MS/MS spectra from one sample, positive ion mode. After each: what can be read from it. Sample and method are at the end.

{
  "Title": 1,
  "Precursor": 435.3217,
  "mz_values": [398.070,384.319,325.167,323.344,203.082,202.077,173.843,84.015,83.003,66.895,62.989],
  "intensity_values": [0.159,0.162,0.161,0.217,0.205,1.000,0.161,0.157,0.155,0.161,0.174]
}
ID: Not annotated. RT 1750 s. CE 21.

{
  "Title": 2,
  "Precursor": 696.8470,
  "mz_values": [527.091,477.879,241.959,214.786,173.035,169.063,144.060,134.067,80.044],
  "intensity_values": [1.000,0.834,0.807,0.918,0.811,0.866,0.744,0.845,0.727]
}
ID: No annotation. RT 1754 s. CE 21.

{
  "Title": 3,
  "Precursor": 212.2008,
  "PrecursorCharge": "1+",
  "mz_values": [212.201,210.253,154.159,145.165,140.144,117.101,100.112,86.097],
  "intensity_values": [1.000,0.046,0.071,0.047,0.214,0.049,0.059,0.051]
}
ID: Ion formula C13H26NO+; adduct and structure open. Confidence 0.94. RT 1773 s. CE 21.
Peaks:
  86.097 C5H12N+
  100.112 C6H14N+
  140.144 C9H18N+ (C4H8O lost)
  154.159 C10H20N+ (C3H6O lost)
  212.201 C13H26NO+ (precursor)

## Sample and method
Organism or sample type: Homo sapiens; human cytomegalovirus
Mass spectrometer: Thermo Orbitrap Exploris 240
Run details: method: positive mode, reversed phase C18; material: cultured primary fibroblast cells; time: 72 hours post infection; strain: primary human foreskin fibroblasts (HFF); treatment: HCMV infection with phosphonoacetic acid; dose: 100 ug/mL
Title: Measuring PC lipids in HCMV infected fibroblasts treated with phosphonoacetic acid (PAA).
